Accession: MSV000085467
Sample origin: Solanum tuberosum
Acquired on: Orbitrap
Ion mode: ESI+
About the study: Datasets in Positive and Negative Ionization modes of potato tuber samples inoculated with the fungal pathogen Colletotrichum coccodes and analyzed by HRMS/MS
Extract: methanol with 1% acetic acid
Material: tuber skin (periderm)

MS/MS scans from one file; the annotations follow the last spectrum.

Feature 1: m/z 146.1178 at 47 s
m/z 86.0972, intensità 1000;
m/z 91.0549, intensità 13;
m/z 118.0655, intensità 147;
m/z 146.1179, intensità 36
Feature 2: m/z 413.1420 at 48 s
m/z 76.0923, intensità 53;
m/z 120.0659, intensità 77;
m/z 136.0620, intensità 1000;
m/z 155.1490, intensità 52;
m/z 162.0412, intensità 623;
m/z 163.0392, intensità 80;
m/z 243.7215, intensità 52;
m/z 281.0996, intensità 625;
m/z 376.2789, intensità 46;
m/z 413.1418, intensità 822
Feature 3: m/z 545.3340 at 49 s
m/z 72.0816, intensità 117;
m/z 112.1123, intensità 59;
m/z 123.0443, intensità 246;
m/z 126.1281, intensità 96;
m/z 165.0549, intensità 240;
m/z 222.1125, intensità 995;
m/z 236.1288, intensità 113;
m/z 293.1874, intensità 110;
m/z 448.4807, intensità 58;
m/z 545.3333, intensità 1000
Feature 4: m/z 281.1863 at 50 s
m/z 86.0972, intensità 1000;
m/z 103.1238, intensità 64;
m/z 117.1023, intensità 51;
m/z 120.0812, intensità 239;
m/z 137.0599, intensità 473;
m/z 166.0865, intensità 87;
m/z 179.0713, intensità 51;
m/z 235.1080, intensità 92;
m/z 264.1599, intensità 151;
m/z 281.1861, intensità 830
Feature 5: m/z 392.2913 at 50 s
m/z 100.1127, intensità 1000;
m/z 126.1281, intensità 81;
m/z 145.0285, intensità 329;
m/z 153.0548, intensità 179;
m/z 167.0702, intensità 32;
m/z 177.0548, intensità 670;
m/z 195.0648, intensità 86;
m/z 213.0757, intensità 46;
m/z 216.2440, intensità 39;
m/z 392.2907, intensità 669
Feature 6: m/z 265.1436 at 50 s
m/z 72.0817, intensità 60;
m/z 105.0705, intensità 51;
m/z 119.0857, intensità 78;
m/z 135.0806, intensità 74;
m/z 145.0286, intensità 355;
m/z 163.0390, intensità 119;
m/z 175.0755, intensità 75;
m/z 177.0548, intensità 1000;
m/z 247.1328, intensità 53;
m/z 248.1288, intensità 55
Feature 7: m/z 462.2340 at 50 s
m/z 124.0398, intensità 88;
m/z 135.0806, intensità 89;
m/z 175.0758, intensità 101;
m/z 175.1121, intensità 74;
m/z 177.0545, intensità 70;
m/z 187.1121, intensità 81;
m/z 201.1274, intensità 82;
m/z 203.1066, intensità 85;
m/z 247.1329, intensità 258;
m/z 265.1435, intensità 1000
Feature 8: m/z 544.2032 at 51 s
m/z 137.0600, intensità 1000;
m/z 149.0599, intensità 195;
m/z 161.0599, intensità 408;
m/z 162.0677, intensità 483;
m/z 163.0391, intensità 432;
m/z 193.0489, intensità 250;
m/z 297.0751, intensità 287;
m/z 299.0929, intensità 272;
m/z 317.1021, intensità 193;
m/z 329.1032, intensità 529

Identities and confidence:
1 (146.1178): Composition C7H16NO2+; not identified further. Estimated probability 1.00.
Assigned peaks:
86.0972 C5H12N+
146.1179 precursor
2 (413.1420): C15H20N6O8, [M+H]+: N6-Threonylcarbamoyladenosine or an isomer (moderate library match). CC(O)C(NC(=O)Nc1ncnc2c1ncn2C1OC(CO)C(O)C1O)C(=O)O.
Assigned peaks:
120.0659 C4H10NO3+
136.0620 C5H6N5+
162.0412 C6H4N5O+
163.0392 C9H7O3+
281.0996 C10H13N6O4+
413.1418 precursor
3 (545.3340): Level 3: related to the [M+H]+ ion of Kukoamine A, O=C(CCc1ccc(O)c(O)c1)NCCCNCCCCNCCCNC(=O)CCc1ccc(O)c(O)c1, with +CH2 (+14.0157 Da). 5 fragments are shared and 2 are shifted. So [M+H]+ of C29H44N4O6. Probably one more CH2 (methylated form or homolog); the site is not known. Treat the relationship as a lead only.
Assigned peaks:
72.0816 C4H10N+
112.1123 C7H14N+
123.0443 C7H7O2+
126.1281 C8H16N+
165.0549 C9H9O3+
222.1125 C12H16NO3+
236.1288 C13H18NO3+
293.1874 C16H25N2O3+
545.3333 precursor
4 (281.1863): C15H25N2O3+; most likely C15H24N2O3 as [M+H]+. No structure assigned. Estimated probability 0.95.
Assigned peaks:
86.0972 C5H12N+
103.1238 C5H15N2+
117.1023 C5H13N2O+
120.0812 C8H10N+
137.0599 C8H9O2+
166.0865 C9H12NO2+
179.0713 C10H11O3+
264.1599 C15H22NO3+
281.1861 precursor
Ranked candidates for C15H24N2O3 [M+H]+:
0.21 COc1cc(CCC(=O)NCCCCCN)ccc1O (in silico)
0.79 other
5 (392.2913): C22H38N3O3+; most likely C22H37N3O3 as [M+H]+. No structure assigned.
Assigned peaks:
100.1127 C6H14N+
126.1281 C8H16N+
145.0285 C9H5O2+
153.0548 C8H9O3+
177.0548 C10H9O3+
392.2907 precursor
Ranked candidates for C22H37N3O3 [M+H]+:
0.21 COc1cc(C=CC(=O)N(CCCCN(C)C)CCCCN(C)C)ccc1O (in silico)
0.79 other
6 (265.1436): Composition C15H21O4+; not identified further.
Assigned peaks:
105.0705 C8H9+
119.0857 C9H11+
135.0806 C9H11O+
145.0286 C9H5O2+
163.0390 C9H7O3+
175.0755 C11H11O2+
177.0548 C10H9O3+
247.1328 C15H19O3+
7 (462.2340): C21H36NO10+; most likely C21H32O10 as [M+NH4]+. No structure assigned. Class: Prenol lipids. Estimated probability 0.97.
Assigned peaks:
135.0806 C9H11O+
175.0758 C11H11O2+
175.1121 C12H15O+
177.0545 C10H9O3+
187.1121 C13H15O+
201.1274 C14H17O+
203.1066 C13H15O2+
247.1329 C15H19O3+
265.1435 C15H21O4+
Ranked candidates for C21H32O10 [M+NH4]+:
0.27 dihydrophaseic acid 4-O-glucoside, CC(C=CC1(O)C2(C)COC1(C)CC(OC1OC(CO)C(O)C(O)C1O)C2)=CC(=O)O
0.05 CC1C2(OC3OC(CO)C(O)C(O)C3O)CC34CC(=O)OC3(CC(O)C4C)C1(C)CO2
0.68 other
8 (544.2032): C24H34NO13+; most likely C24H30O13 as [M+NH4]+. No structure assigned.
Assigned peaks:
137.0600 C8H9O2+
149.0599 C9H9O2+
161.0599 C10H9O2+
162.0677 C10H10O2+•
163.0391 C9H7O3+
297.0751 C17H13O5+
299.0929 C17H15O5+
317.1021 C17H17O6+
